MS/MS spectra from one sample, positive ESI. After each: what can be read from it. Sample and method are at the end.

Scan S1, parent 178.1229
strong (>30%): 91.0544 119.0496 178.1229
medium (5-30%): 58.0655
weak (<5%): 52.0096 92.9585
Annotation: C11H16NO+; most likely C11H15NO as [M+H]+. No structure assigned. Eluted at 1.6 min.

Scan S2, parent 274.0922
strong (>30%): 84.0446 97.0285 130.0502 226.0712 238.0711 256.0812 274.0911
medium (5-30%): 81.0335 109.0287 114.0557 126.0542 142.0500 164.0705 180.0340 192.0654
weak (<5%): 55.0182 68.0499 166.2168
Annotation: Ion formula C11H16NO7+; adduct and structure open. Likely class: Carboxylic acids and derivatives. Eluted at 1.7 min.
Candidates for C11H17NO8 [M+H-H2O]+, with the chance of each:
N-Fructosyl pyroglutamate, O=C(O)C1CCC(=O)N1CC1(O)OC(CO)C(O)C1O: 0.12
O=C(O)C1CCC(=O)N1CC1(O)OCC(O)C(O)C1O: 0.07
O=C(CN1C(=O)CCC1C(=O)O)C(O)C(O)C(O)CO: 0.04
something else: 0.77

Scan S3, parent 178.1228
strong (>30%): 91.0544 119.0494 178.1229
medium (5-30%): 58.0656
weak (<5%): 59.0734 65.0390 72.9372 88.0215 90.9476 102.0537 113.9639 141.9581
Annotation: Ion formula C11H16NO+; adduct and structure open. Eluted at 1.9 min.
Candidates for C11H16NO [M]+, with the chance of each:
(3-formylphenyl)methyl-trimethylazanium, C[N+](C)(C)Cc1cccc(C=O)c1: 0.34
(2-formylphenyl)methyl-trimethylazanium, C[N+](C)(C)Cc1ccccc1C=O: 0.27
trimethyl(phenacyl)azanium, C[N+](C)(C)CC(=O)c1ccccc1: 0.16
(4-formylphenyl)methyl-trimethylazanium, C[N+](C)(C)Cc1ccc(C=O)cc1: 0.04
something else: 0.19

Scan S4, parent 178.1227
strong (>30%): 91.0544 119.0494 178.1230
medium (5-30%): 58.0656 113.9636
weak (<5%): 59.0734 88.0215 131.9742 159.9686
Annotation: Ion formula C11H16NO+; adduct and structure open. Eluted at 2.0 min.
Candidates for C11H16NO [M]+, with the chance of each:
(3-formylphenyl)methyl-trimethylazanium, C[N+](C)(C)Cc1cccc(C=O)c1: 0.34
(2-formylphenyl)methyl-trimethylazanium, C[N+](C)(C)Cc1ccccc1C=O: 0.27
trimethyl(phenacyl)azanium, C[N+](C)(C)CC(=O)c1ccccc1: 0.16
(4-formylphenyl)methyl-trimethylazanium, C[N+](C)(C)Cc1ccc(C=O)cc1: 0.04
something else: 0.19

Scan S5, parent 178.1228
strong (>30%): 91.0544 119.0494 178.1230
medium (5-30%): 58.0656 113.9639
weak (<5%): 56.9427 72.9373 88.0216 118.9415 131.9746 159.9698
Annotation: Ion formula C11H16NO+; adduct and structure open. Eluted at 2.1 min.
Candidates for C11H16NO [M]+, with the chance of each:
(3-formylphenyl)methyl-trimethylazanium, C[N+](C)(C)Cc1cccc(C=O)c1: 0.34
(2-formylphenyl)methyl-trimethylazanium, C[N+](C)(C)Cc1ccccc1C=O: 0.27
trimethyl(phenacyl)azanium, C[N+](C)(C)CC(=O)c1ccccc1: 0.16
(4-formylphenyl)methyl-trimethylazanium, C[N+](C)(C)Cc1ccc(C=O)cc1: 0.04
something else: 0.19

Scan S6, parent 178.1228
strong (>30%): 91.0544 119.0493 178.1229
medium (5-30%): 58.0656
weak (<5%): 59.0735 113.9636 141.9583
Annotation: Ion formula C11H16NO+; adduct and structure open. Eluted at 2.3 min.
Candidates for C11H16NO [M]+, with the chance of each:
(3-formylphenyl)methyl-trimethylazanium, C[N+](C)(C)Cc1cccc(C=O)c1: 0.34
(2-formylphenyl)methyl-trimethylazanium, C[N+](C)(C)Cc1ccccc1C=O: 0.27
trimethyl(phenacyl)azanium, C[N+](C)(C)CC(=O)c1ccccc1: 0.16
(4-formylphenyl)methyl-trimethylazanium, C[N+](C)(C)Cc1ccc(C=O)cc1: 0.04
something else: 0.19

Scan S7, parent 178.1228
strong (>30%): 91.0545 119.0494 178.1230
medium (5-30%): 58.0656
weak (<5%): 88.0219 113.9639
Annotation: Ion formula C11H16NO+; adduct and structure open. Eluted at 2.5 min.
Candidates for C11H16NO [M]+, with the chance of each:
(3-formylphenyl)methyl-trimethylazanium, C[N+](C)(C)Cc1cccc(C=O)c1: 0.34
(2-formylphenyl)methyl-trimethylazanium, C[N+](C)(C)Cc1ccccc1C=O: 0.27
trimethyl(phenacyl)azanium, C[N+](C)(C)CC(=O)c1ccccc1: 0.16
(4-formylphenyl)methyl-trimethylazanium, C[N+](C)(C)Cc1ccc(C=O)cc1: 0.04
something else: 0.19

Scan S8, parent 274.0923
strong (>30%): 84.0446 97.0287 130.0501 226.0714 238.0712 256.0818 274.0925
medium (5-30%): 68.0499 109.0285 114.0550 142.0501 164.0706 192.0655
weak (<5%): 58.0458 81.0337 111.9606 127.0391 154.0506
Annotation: Ion formula C11H16NO7+; adduct and structure open. Likely class: Carboxylic acids and derivatives. Eluted at 2.6 min.
Candidates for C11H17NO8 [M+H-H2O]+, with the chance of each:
N-Fructosyl pyroglutamate, O=C(O)C1CCC(=O)N1CC1(O)OC(CO)C(O)C1O: 0.12
O=C(O)C1CCC(=O)N1CC1(O)OCC(O)C(O)C1O: 0.07
O=C(CN1C(=O)CCC1C(=O)O)C(O)C(O)C(O)CO: 0.04
something else: 0.77

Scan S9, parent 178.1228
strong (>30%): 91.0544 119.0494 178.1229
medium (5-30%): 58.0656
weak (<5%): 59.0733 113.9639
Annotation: Ion formula C11H16NO+; adduct and structure open. Eluted at 2.7 min.
Candidates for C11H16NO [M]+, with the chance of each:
(3-formylphenyl)methyl-trimethylazanium, C[N+](C)(C)Cc1cccc(C=O)c1: 0.34
(2-formylphenyl)methyl-trimethylazanium, C[N+](C)(C)Cc1ccccc1C=O: 0.27
trimethyl(phenacyl)azanium, C[N+](C)(C)CC(=O)c1ccccc1: 0.16
(4-formylphenyl)methyl-trimethylazanium, C[N+](C)(C)Cc1ccc(C=O)cc1: 0.04
something else: 0.19

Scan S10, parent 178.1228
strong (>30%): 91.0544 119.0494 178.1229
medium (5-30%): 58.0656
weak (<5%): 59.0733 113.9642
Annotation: Ion formula C11H16NO+; adduct and structure open. Eluted at 2.8 min.
Candidates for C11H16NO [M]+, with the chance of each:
(3-formylphenyl)methyl-trimethylazanium, C[N+](C)(C)Cc1cccc(C=O)c1: 0.34
(2-formylphenyl)methyl-trimethylazanium, C[N+](C)(C)Cc1ccccc1C=O: 0.27
trimethyl(phenacyl)azanium, C[N+](C)(C)CC(=O)c1ccccc1: 0.16
(4-formylphenyl)methyl-trimethylazanium, C[N+](C)(C)Cc1ccc(C=O)cc1: 0.04
something else: 0.19

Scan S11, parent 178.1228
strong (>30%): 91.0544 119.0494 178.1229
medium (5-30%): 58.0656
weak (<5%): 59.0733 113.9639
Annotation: Ion formula C11H16NO+; adduct and structure open. Eluted at 3.0 min.
Candidates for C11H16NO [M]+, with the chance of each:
(3-formylphenyl)methyl-trimethylazanium, C[N+](C)(C)Cc1cccc(C=O)c1: 0.34
(2-formylphenyl)methyl-trimethylazanium, C[N+](C)(C)Cc1ccccc1C=O: 0.27
trimethyl(phenacyl)azanium, C[N+](C)(C)CC(=O)c1ccccc1: 0.16
(4-formylphenyl)methyl-trimethylazanium, C[N+](C)(C)Cc1ccc(C=O)cc1: 0.04
something else: 0.19

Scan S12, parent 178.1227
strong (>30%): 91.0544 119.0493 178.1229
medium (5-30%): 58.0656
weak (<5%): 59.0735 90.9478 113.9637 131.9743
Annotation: Ion formula C11H16NO+; adduct and structure open. Eluted at 3.1 min.
Candidates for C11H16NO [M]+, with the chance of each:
(3-formylphenyl)methyl-trimethylazanium, C[N+](C)(C)Cc1cccc(C=O)c1: 0.34
(2-formylphenyl)methyl-trimethylazanium, C[N+](C)(C)Cc1ccccc1C=O: 0.27
trimethyl(phenacyl)azanium, C[N+](C)(C)CC(=O)c1ccccc1: 0.16
(4-formylphenyl)methyl-trimethylazanium, C[N+](C)(C)Cc1ccc(C=O)cc1: 0.04
something else: 0.19

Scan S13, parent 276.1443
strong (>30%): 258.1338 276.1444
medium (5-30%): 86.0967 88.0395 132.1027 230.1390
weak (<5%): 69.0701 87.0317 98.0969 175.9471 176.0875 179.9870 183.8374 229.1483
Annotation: C12H22NO6+; most likely C12H21NO6 as [M+H]+. No structure assigned. Likely class: Carboxylic acids and derivatives. Eluted at 3.7 min.

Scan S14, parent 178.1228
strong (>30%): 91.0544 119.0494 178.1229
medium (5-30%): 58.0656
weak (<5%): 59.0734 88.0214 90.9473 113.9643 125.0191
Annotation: Ion formula C11H16NO+; adduct and structure open. Eluted at 4.0 min.
Candidates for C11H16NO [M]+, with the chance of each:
(3-formylphenyl)methyl-trimethylazanium, C[N+](C)(C)Cc1cccc(C=O)c1: 0.34
(2-formylphenyl)methyl-trimethylazanium, C[N+](C)(C)Cc1ccccc1C=O: 0.27
trimethyl(phenacyl)azanium, C[N+](C)(C)CC(=O)c1ccccc1: 0.16
(4-formylphenyl)methyl-trimethylazanium, C[N+](C)(C)Cc1ccc(C=O)cc1: 0.04
something else: 0.19

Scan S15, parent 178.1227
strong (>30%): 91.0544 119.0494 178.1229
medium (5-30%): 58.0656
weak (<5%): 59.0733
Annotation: Ion formula C11H16NO+; adduct and structure open. Eluted at 4.2 min.
Candidates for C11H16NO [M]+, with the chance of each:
(3-formylphenyl)methyl-trimethylazanium, C[N+](C)(C)Cc1cccc(C=O)c1: 0.34
(2-formylphenyl)methyl-trimethylazanium, C[N+](C)(C)Cc1ccccc1C=O: 0.27
trimethyl(phenacyl)azanium, C[N+](C)(C)CC(=O)c1ccccc1: 0.16
(4-formylphenyl)methyl-trimethylazanium, C[N+](C)(C)Cc1ccc(C=O)cc1: 0.04
something else: 0.19

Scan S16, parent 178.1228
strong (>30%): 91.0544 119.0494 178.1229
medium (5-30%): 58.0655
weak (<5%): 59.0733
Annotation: Ion formula C11H16NO+; adduct and structure open. Eluted at 4.3 min.
Candidates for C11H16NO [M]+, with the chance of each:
(3-formylphenyl)methyl-trimethylazanium, C[N+](C)(C)Cc1cccc(C=O)c1: 0.34
(2-formylphenyl)methyl-trimethylazanium, C[N+](C)(C)Cc1ccccc1C=O: 0.27
trimethyl(phenacyl)azanium, C[N+](C)(C)CC(=O)c1ccccc1: 0.16
(4-formylphenyl)methyl-trimethylazanium, C[N+](C)(C)Cc1ccc(C=O)cc1: 0.04
something else: 0.19

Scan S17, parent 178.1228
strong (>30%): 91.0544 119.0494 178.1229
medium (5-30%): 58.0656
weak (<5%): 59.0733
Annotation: Ion formula C11H16NO+; adduct and structure open. Eluted at 4.5 min.
Candidates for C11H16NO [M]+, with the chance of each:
(3-formylphenyl)methyl-trimethylazanium, C[N+](C)(C)Cc1cccc(C=O)c1: 0.34
(2-formylphenyl)methyl-trimethylazanium, C[N+](C)(C)Cc1ccccc1C=O: 0.27
trimethyl(phenacyl)azanium, C[N+](C)(C)CC(=O)c1ccccc1: 0.16
(4-formylphenyl)methyl-trimethylazanium, C[N+](C)(C)Cc1ccc(C=O)cc1: 0.04
something else: 0.19

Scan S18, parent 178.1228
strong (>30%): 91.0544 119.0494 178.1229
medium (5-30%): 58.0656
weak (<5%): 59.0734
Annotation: Ion formula C11H16NO+; adduct and structure open. Eluted at 4.6 min.
Candidates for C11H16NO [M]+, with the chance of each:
(3-formylphenyl)methyl-trimethylazanium, C[N+](C)(C)Cc1cccc(C=O)c1: 0.34
(2-formylphenyl)methyl-trimethylazanium, C[N+](C)(C)Cc1ccccc1C=O: 0.27
trimethyl(phenacyl)azanium, C[N+](C)(C)CC(=O)c1ccccc1: 0.16
(4-formylphenyl)methyl-trimethylazanium, C[N+](C)(C)Cc1ccc(C=O)cc1: 0.04
something else: 0.19

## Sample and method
Organism: Camellia sinensis
MS platform: Thermo Q-Exactive Focus
Material: dark tea leaves
Title: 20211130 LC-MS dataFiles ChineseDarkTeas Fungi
